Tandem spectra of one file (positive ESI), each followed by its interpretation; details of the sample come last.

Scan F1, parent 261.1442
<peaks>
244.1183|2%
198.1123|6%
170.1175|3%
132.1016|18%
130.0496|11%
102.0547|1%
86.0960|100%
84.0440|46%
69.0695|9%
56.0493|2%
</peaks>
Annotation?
[M+H]+, C11H20N2O5, CC(C)CC(NC(=O)CCC(N)C(=O)O)C(=O)O, gamma-Glutamylleucine [level 2] No standard was run, so an isomer is possible. Retention time: 2.5 min.
Peaks: 56.0493 = C3H6N+ | 84.0440 = C4H6NO+ (loss of C7H15NO4) | 86.0960 = C5H12N+ (loss of C6H9NO5) | 102.0547 = C4H8NO2+ (loss of C7H13NO3) | 130.0496 = C5H8NO3+ (loss of C6H13NO2) | 132.1016 = C6H14NO2+ (loss of C5H7NO3) | 170.1175 = C9H16NO2+ (loss of C2H5NO3) | 198.1123 = C10H16NO3+ (loss of CH5NO2) | 244.1183 = C11H18NO5+ (loss of NH3)

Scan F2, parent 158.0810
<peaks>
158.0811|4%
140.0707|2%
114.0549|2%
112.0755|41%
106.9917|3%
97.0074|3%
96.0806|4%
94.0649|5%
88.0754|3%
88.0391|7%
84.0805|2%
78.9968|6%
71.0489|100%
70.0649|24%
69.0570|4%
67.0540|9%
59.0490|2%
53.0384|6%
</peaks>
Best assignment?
Ion C7H12NO3+, likely [M+H]+ of C7H11NO3; structure open. Retention time: 2.5 min.
Peaks: 53.0384 = C4H5+ (loss of C3H7NO3) | 67.0540 = C5H7+ (loss of C2H5NO3) | 70.0649 = C4H8N+ (loss of C3H4O3) | 71.0489 = C4H7O+ (loss of C3H5NO2) | 88.0391 = C3H6NO2+ (loss of C4H6O) | 94.0649 = C6H8N+ (loss of CH2O2 + H2O) | 112.0755 = C6H10NO+ (loss of CH2O2) | 158.0811 = C7H12NO3+ precursor

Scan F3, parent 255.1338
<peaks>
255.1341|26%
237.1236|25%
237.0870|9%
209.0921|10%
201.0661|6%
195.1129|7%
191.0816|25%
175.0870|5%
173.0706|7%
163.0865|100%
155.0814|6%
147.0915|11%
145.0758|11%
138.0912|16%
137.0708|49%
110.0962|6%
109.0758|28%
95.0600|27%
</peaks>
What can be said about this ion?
Ion formula probably C12H19N2O4+. Retention time: 2.3 min.
Peaks: 95.0600 = C5H7N2+ (loss of C7H12O4) | 109.0758 = C6H9N2+ (loss of C6H10O4) | 110.0962 = C7H12N+ (loss of C5H7NO4) | 137.0708 = C7H9N2O+ (loss of C5H10O3) | 138.0912 = C8H12NO+ (loss of C4H7NO3) | 145.0758 = C9H9N2+ (loss of C3H10O4) | 147.0915 = C9H11N2+ (loss of C3H8O4) | 155.0814 = C7H11N2O2+ (loss of C5H8O2) | 163.0865 = C9H11N2O+ (loss of C3H8O3) | 173.0706 = C10H9N2O+ (loss of C2H10O3) | 175.0870 = C10H11N2O+ (loss of C2H8O3) | 191.0816 = C10H11N2O2+ (loss of C2H8O2) | 195.1129 = C10H15N2O2+ (loss of C2H4O2) | 209.0921 = C10H13N2O3+ (loss of C2H6O) | 237.1236 = C12H17N2O3+ (loss of H2O) | 255.1341 = C12H19N2O4+ precursor

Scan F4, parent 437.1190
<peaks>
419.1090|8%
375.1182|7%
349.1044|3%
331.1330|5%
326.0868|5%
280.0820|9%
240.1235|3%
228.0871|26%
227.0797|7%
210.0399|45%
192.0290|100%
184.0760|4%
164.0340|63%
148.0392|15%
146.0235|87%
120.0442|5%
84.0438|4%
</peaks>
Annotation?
Formula C19H20N2O10 ([M+H]+), rings plus double bonds: 11. No structure assigned. Retention time: 2.5 min.
Peaks: 120.0442 = C7H6NO+ | 148.0392 = C8H6NO2+ | 164.0340 = C8H6NO3+ | 184.0760 = C12H10NO+ | 192.0290 = C9H6NO4+ | 210.0399 = C9H8NO5+ | 228.0871 = C10H14NO5+ | 280.0820 = C13H14NO6+ (loss of C6H7NO4) | 326.0868 = C14H16NO8+ (loss of C5H5NO2) | 375.1182 = C18H19N2O7+ (loss of CH2O3) | 419.1090 = C19H19N2O9+ (loss of H2O)

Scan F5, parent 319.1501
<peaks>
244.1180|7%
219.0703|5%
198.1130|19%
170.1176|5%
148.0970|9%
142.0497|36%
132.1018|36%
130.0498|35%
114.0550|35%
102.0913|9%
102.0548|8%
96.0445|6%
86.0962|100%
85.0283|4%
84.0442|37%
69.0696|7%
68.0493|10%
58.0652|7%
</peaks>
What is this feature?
Ion C13H23N2O7+, likely [M+H]+ of C13H22N2O7; structure open. Likely class: Carboxylic acids and derivatives. Retention time: 2.5 min.
Peaks: 58.0652 = C3H8N+ | 68.0493 = C4H6N+ | 69.0696 = C5H9+ | 84.0442 = C4H6NO+ | 85.0283 = C4H5O2+ | 86.0962 = C5H12N+ | 96.0445 = C5H6NO+ | 102.0548 = C4H8NO2+ | 102.0913 = C5H12NO+ | 114.0550 = C5H8NO2+ | 130.0498 = C5H8NO3+ (loss of C8H15NO4) | 132.1018 = C6H14NO2+ (loss of C7H9NO5) | 142.0497 = C6H8NO3+ (loss of C7H15NO4) | 148.0970 = C6H14NO3+ (loss of C7H9NO4) | 170.1176 = C9H16NO2+ (loss of C4H7NO5) | 198.1130 = C10H16NO3+ (loss of C3H7NO4) | 244.1180 = C11H18NO5+ (loss of C2H5NO2)

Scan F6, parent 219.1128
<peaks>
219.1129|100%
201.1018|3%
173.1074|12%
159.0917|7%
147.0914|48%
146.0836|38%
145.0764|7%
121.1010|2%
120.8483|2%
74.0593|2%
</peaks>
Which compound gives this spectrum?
Ion formula C12H15N2O2+; adduct and structure open. Retention time: 2.5 min.
Peaks: 74.0593 = C3H8NO+ (loss of C9H7NO) | 121.1010 = C9H13+ (loss of C3H2N2O2) | 145.0764 = C9H9N2+ (loss of C3H6O2) | 146.0836 = C9H10N2+• | 147.0914 = C9H11N2+ (loss of C3H4O2) | 159.0917 = C10H11N2+ (loss of C2H4O2) | 173.1074 = C11H13N2+ (loss of CH2O2) | 201.1018 = C12H13N2O+ (loss of H2O) | 219.1129 = C12H15N2O2+ precursor

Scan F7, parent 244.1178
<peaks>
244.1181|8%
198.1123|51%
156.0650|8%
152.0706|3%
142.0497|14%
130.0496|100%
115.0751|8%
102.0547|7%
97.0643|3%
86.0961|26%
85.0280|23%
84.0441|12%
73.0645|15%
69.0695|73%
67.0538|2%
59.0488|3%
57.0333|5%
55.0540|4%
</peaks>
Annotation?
Ion C11H18NO5+, likely [M+H]+ of C11H17NO5; structure open. Likely class: Carboxylic acids and derivatives. Retention time: 2.5 min.
Peaks: 55.0540 = C4H7+ (loss of C7H11NO5) | 57.0333 = C3H5O+ (loss of C8H13NO4) | 69.0695 = C5H9+ (loss of C6H9NO5) | 73.0645 = C4H9O+ (loss of C7H9NO4) | 84.0441 = C4H6NO+ (loss of C7H12O4) | 85.0280 = C4H5O2+ (loss of C7H13NO3) | 86.0961 = C5H12N+ (loss of C6H6O5) | 102.0547 = C4H8NO2+ (loss of C7H10O3) | 115.0751 = C6H11O2+ (loss of C5H7NO3) | 130.0496 = C5H8NO3+ (loss of C6H10O2) | 142.0497 = C6H8NO3+ (loss of C5H10O2) | 156.0650 = C7H10NO3+ (loss of C4H8O2) | 198.1123 = C10H16NO3+ (loss of CH2O2) | 244.1181 = C11H18NO5+ precursor

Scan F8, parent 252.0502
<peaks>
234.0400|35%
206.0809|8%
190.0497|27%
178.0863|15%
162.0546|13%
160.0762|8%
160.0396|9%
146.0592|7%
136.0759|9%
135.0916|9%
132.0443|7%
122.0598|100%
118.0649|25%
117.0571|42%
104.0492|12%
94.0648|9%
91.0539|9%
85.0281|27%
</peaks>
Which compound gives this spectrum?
Ion C11H10NO6+, likely [M+H]+ of C11H9NO6; structure open. Retention time: 2.4 min.
Chance of each structure for C11H9NO6 [M+H]+: 5-(2-oxo-1,3-oxazolidin-3-yl)benzene-1,3-dicarboxylic acid, O=C(O)c1cc(C(=O)O)cc(N2CCOC2=O)c1 (44%) | none of these (56%)
Peaks: 85.0281 = C4H5O2+ (loss of C7H5NO4) | 91.0539 = C7H7+ (loss of C4H3NO6) | 104.0492 = C7H6N+ (loss of C4H4O6) | 117.0571 = C8H7N+• | 118.0649 = C8H8N+ (loss of C3H2O6) | 122.0598 = C7H8NO+ (loss of C4H2O5) | 132.0443 = C8H6NO+ (loss of C3H4O5) | 136.0759 = C8H10NO+ (loss of C3O5) | 146.0592 = C9H8NO+ (loss of C2H2O5) | 160.0396 = C9H6NO2+ (loss of C2H4O4) | 162.0546 = C9H8NO2+ (loss of C2H2O4) | 190.0497 = C10H8NO3+ (loss of CH2O3) | 234.0400 = C11H8NO5+ (loss of H2O)

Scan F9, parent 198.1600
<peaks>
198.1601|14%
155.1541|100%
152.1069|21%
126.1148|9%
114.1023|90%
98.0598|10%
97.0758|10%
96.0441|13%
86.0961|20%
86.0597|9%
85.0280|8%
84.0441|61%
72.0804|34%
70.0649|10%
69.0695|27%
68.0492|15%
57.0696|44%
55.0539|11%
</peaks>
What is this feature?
Ion formula C10H20N3O+; adduct and structure open. This ion alone may not settle the call. Retention time: 2.4 min.
Peaks: 55.0539 = C4H7+ (loss of C6H13N3O) | 57.0696 = C4H9+ (loss of C6H11N3O) | 68.0492 = C4H6N+ (loss of C6H14N2O) | 69.0695 = C5H9+ (loss of C5H11N3O) | 70.0649 = C4H8N+ (loss of C6H12N2O) | 72.0804 = C4H10N+ (loss of C6H10N2O) | 84.0441 = C4H6NO+ (loss of C6H14N2) | 86.0597 = C4H8NO+ (loss of C6H12N2) | 86.0961 = C5H12N+ (loss of C5H8N2O) | 96.0441 = C5H6NO+ (loss of C5H14N2) | 97.0758 = C5H9N2+ (loss of C5H11NO) | 98.0598 = C5H8NO+ (loss of C5H12N2) | 114.1023 = C5H12N3+ (loss of C5H8O) | 152.1069 = C9H14NO+ (loss of CH6N2) | 155.1541 = C9H19N2+ (loss of HNCO) | 198.1601 = C10H20N3O+ precursor

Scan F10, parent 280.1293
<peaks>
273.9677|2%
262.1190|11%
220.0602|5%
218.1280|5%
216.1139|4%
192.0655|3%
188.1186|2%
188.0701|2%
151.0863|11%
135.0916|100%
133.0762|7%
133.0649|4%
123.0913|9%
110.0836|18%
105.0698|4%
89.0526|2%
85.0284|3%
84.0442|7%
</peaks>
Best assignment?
Ion C13H18N3O4+; neutral C13H17N3O4, RDBE 7; structure open. Retention time: 2.5 min.
Peaks: 84.0442 = C4H6NO+ (loss of C9H12N2O3) | 105.0698 = C8H9+ (loss of C5H9N3O4) | 123.0913 = C7H11N2+ (loss of C6H7NO4) | 133.0649 = C9H9O+ (loss of C4H9N3O3) | 133.0762 = C8H9N2+ (loss of C5H9NO4) | 135.0916 = C8H11N2+ (loss of C5H7NO4) | 151.0863 = C8H11N2O+ (loss of C5H7NO3) | 218.1280 = C12H16N3O+ (loss of CH2O3) | 220.0602 = C11H10NO4+ (loss of C2H8N2) | 262.1190 = C13H16N3O3+ (loss of H2O)

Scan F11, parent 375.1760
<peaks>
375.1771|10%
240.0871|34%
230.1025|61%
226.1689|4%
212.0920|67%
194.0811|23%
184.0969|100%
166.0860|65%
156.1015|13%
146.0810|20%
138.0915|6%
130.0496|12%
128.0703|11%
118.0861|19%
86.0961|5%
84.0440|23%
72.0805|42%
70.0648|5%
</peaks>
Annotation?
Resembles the [M+H]+ spectrum of a known compound (CC(C)C(NC(=O)CNC(CCCC(=O)O)C(=O)O)C(=O)O, m/z 319.1500); the precursor differs by +C3H4O. Likely C16H26N2O8, observed as [M+H]+. The link is tentative. Retention time: 2.4 min.
Peaks: 72.0805 = C4H10N+ | 118.0861 = C5H12NO2+ | 128.0703 = C6H10NO2+ | 138.0915 = C8H12NO+ | 146.0810 = C6H12NO3+ | 156.1015 = C8H14NO2+ | 166.0860 = C9H12NO2+ | 184.0969 = C9H14NO3+ (loss of C7H13NO5) | 194.0811 = C10H12NO3+ (loss of C6H15NO5) | 212.0920 = C10H14NO4+ (loss of C6H13NO4) | 230.1025 = C10H16NO5+ (loss of C6H11NO3) | 240.0871 = C11H14NO5+ (loss of C5H13NO3) | 375.1771 = C16H27N2O8+ precursor

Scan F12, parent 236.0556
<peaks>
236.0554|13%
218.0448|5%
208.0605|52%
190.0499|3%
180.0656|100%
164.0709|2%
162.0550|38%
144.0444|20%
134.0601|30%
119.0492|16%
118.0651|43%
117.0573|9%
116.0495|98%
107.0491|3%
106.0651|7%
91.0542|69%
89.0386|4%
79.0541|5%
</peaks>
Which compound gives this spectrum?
Ion formula C11H10NO5+; adduct and structure open. Retention time: 2.3 min.
Peaks: 79.0541 = C6H7+ (loss of C5H3NO5) | 89.0386 = C7H5+ (loss of C4H5NO5) | 91.0542 = C7H7+ (loss of C4H3NO5) | 106.0651 = C7H8N+ (loss of C4H2O5) | 116.0495 = C8H6N+ (loss of C3H4O5) | 118.0651 = C8H8N+ (loss of C3H2O5) | 119.0492 = C8H7O+ (loss of C3H3NO4) | 134.0601 = C8H8NO+ (loss of C3H2O4) | 144.0444 = C9H6NO+ (loss of C2H4O4) | 162.0550 = C9H8NO2+ (loss of C2H2O3) | 180.0656 = C9H10NO3+ (loss of C2O2) | 208.0605 = C10H10NO4+ (loss of CO) | 218.0448 = C11H8NO4+ (loss of H2O) | 236.0554 = C11H10NO5+ precursor

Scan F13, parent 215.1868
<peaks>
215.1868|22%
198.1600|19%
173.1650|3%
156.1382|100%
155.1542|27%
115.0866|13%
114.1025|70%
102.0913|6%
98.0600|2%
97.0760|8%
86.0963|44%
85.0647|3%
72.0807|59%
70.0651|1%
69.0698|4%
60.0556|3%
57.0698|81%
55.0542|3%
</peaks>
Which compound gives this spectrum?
Ion C10H23N4O+, likely [M+H]+ of C10H22N4O; structure open. Retention time: 2.4 min.
Chance of each structure for C10H22N4O [M+H]+: CC(C)CC(=O)NCCCCNC(=N)N (in silico) (10%) | N-[4-(diaminomethylideneamino)butyl]pentanamide, CCCCC(=O)NCCCCNC(=N)N (in silico) (3%) | none of these (87%)
Peaks: 57.0698 = C4H9+ (loss of C6H14N4O) | 72.0807 = C4H10N+ (loss of C6H13N3O) | 86.0963 = C5H12N+ (loss of C5H11N3O) | 97.0760 = C5H9N2+ (loss of C5H14N2O) | 102.0913 = C5H12NO+ (loss of C5H11N3) | 114.1025 = C5H12N3+ (loss of C5H11NO) | 115.0866 = C5H11N2O+ (loss of C5H12N2) | 155.1542 = C9H19N2+ (loss of CH4N2O) | 156.1382 = C9H18NO+ (loss of CH5N3) | 198.1600 = C10H20N3O+ (loss of NH3) | 215.1868 = C10H23N4O+ precursor

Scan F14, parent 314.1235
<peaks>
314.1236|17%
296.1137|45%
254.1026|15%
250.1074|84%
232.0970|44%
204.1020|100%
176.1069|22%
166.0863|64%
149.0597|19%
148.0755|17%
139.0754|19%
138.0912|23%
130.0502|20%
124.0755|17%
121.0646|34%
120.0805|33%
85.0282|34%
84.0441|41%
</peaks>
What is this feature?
Ion C14H20NO7+, likely [M+H]+ of C14H19NO7; structure open. Likely class: Carboxylic acids and derivatives. Retention time: 2.2 min.
Peaks: 84.0441 = C4H6NO+ | 85.0282 = C4H5O2+ | 120.0805 = C8H10N+ (loss of C6H10O7) | 121.0646 = C8H9O+ (loss of C6H11NO6) | 124.0755 = C7H10NO+ (loss of C7H10O6) | 130.0502 = C5H8NO3+ (loss of C9H12O4) | 138.0912 = C8H12NO+ (loss of C6H8O6) | 139.0754 = C8H11O2+ (loss of C6H9NO5) | 148.0755 = C9H10NO+ (loss of C5H10O6) | 149.0597 = C9H9O2+ (loss of C5H11NO5) | 166.0863 = C9H12NO2+ (loss of C5H8O5) | 176.1069 = C11H14NO+ (loss of C3H6O6) | 204.1020 = C12H14NO2+ (loss of C2H6O5) | 232.0970 = C13H14NO3+ (loss of CH6O4) | 250.1074 = C13H16NO4+ (loss of CH2O2 + H2O) | 254.1026 = C12H16NO5+ (loss of C2H4O2) | 314.1236 = C14H20NO7+ precursor

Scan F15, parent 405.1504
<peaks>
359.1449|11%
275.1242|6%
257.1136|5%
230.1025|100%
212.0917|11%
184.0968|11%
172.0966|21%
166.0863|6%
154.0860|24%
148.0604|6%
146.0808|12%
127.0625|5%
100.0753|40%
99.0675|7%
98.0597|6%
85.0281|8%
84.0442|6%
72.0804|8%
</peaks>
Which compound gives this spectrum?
Ion C16H25N2O10+, likely [M+H]+ of C16H24N2O10; structure open. Retention time: 2.3 min.
Peaks: 72.0804 = C4H10N+ | 84.0442 = C4H6NO+ | 85.0281 = C4H5O2+ | 98.0597 = C5H8NO+ | 100.0753 = C5H10NO+ | 146.0808 = C6H12NO3+ | 148.0604 = C5H10NO4+ | 154.0860 = C8H12NO2+ | 166.0863 = C9H12NO2+ | 172.0966 = C8H14NO3+ | 184.0968 = C9H14NO3+ | 212.0917 = C10H14NO4+ (loss of C6H11NO6) | 230.1025 = C10H16NO5+ (loss of C6H9NO5) | 257.1136 = C11H17N2O5+ (loss of C5H8O5) | 275.1242 = C11H19N2O6+ (loss of C5H6O4) | 359.1449 = C15H23N2O8+ (loss of CH2O2)

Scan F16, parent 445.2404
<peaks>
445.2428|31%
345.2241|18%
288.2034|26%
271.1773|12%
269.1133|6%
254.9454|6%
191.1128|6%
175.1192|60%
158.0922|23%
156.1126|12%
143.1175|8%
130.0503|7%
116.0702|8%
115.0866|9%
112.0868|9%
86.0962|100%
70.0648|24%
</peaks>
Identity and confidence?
Ion C18H33N6O7+, likely [M+H]+ of C18H32N6O7; structure open. Likely class: Polypeptides. Retention time: 2.2 min.
Peaks: 70.0648 = C4H8N+ | 86.0962 = C5H12N+ | 112.0868 = C5H10N3+ | 115.0866 = C5H11N2O+ | 116.0702 = C5H10NO2+ | 130.0503 = C5H8NO3+ | 143.1175 = C7H15N2O+ | 156.1126 = C7H14N3O+ | 158.0922 = C6H12N3O2+ | 175.1192 = C6H15N4O2+ | 191.1128 = C6H15N4O3+ | 269.1133 = C12H17N2O5+ (loss of C6H16N4O2) | 288.2034 = C12H26N5O3+ (loss of C6H7NO4) | 345.2241 = C14H29N6O4+ (loss of C4H4O3) | 445.2428 = C18H33N6O7+ precursor

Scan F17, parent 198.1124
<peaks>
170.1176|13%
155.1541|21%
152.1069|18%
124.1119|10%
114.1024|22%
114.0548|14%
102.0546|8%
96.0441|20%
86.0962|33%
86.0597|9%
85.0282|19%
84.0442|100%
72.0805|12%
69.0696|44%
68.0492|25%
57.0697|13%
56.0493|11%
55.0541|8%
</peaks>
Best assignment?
Ion formula C10H16NO3+; adduct and structure open. Likely class: Carboxylic acids and derivatives. Retention time: 2.5 min.
Peaks: 55.0541 = C4H7+ (loss of C6H9NO3) | 56.0493 = C3H6N+ (loss of C7H10O3) | 57.0697 = C4H9+ (loss of C6H7NO3) | 68.0492 = C4H6N+ (loss of C6H10O3) | 69.0696 = C5H9+ (loss of C5H7NO3) | 72.0805 = C4H10N+ (loss of C6H6O3) | 84.0442 = C4H6NO+ (loss of C6H10O2) | 85.0282 = C4H5O2+ (loss of C6H11NO) | 86.0597 = C4H8NO+ (loss of C6H8O2) | 86.0962 = C5H12N+ (loss of C5H4O3) | 96.0441 = C5H6NO+ (loss of C5H10O2) | 102.0546 = C4H8NO2+ (loss of C6H8O) | 114.0548 = C5H8NO2+ (loss of C5H8O) | 124.1119 = C8H14N+ (loss of C2H2O3) | 152.1069 = C9H14NO+ (loss of CH2O2) | 170.1176 = C9H16NO2+ (loss of CO)

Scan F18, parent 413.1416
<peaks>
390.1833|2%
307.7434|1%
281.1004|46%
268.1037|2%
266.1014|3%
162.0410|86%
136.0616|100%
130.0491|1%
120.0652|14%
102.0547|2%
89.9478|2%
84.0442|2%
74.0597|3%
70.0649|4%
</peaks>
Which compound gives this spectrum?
[M+H]+, C15H20N6O8, CC(O)C(NC(=O)Nc1ncnc2c1ncn2C1OC(CO)C(O)C1O)C(=O)O, N6-Threonylcarbamoyladenosine [level 2]. Class: Nucleosides, nucleotides, and analogues / Purine nucleosides. Retention time: 2.5 min.
Peaks: 74.0597 = C3H8NO+ | 102.0547 = C4H8NO2+ | 120.0652 = C4H10NO3+ from *NC(C(=O)O)C(C)O | 136.0616 = C5H6N5+ protonated adenine | 162.0410 = C6H4N5O+ | 281.1004 = C12H15N3O5+•

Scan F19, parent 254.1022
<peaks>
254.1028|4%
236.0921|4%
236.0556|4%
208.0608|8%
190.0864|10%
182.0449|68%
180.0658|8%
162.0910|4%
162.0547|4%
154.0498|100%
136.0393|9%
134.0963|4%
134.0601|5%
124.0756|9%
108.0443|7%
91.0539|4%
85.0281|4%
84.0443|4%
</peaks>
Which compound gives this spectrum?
Ion formula C12H16NO5+; adduct and structure open. May be an in-source fragment of F14. Retention time: 2.2 min.
Peaks: 108.0443 = C6H6NO+ (loss of C6H10O4) | 124.0756 = C7H10NO+ (loss of C5H6O4) | 134.0601 = C8H8NO+ (loss of C4H8O4) | 134.0963 = C9H12N+ (loss of C3H4O5) | 136.0393 = C7H6NO2+ (loss of C5H10O3) | 154.0498 = C7H8NO3+ (loss of C5H8O2) | 162.0910 = C10H12NO+ (loss of C2H4O4) | 180.0658 = C9H10NO3+ (loss of C3H6O2) | 182.0449 = C8H8NO4+ (loss of C4H8O) | 190.0864 = C11H12NO2+ (loss of CH2O2 + H2O) | 208.0608 = C10H10NO4+ (loss of C2H6O) | 236.0921 = C12H14NO4+ (loss of H2O) | 254.1028 = C12H16NO5+ precursor

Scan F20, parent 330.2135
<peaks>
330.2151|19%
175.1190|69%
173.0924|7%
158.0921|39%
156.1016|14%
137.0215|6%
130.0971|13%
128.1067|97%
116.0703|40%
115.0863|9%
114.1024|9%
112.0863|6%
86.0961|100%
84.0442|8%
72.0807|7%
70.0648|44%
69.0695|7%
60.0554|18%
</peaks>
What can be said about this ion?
Ion C14H28N5O4+, likely [M+H]+ of C14H27N5O4; structure open. Retention time: 2.4 min.
Peaks: 69.0695 = C5H9+ | 70.0648 = C4H8N+ | 72.0807 = C4H10N+ | 84.0442 = C4H6NO+ | 86.0961 = C5H12N+ | 112.0863 = C5H10N3+ | 114.1024 = C5H12N3+ | 115.0863 = C5H11N2O+ | 116.0703 = C5H10NO2+ | 128.1067 = C7H14NO+ | 130.0971 = C5H12N3O+ | 156.1016 = C8H14NO2+ (loss of C6H14N4O2) | 158.0921 = C6H12N3O2+ (loss of C8H16N2O2) | 173.0924 = C7H13N2O3+ (loss of C7H15N3O) | 175.1190 = C6H15N4O2+ (loss of C8H13NO2) | 330.2151 = C14H28N5O4+ precursor

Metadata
Sample origin: Amycolatopsis japonicum
MS platform: Orbitrap ID-X
Preparation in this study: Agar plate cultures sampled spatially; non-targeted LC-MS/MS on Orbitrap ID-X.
Setting: agar plate
Genotype: EDDS gene deletion mutant
Title: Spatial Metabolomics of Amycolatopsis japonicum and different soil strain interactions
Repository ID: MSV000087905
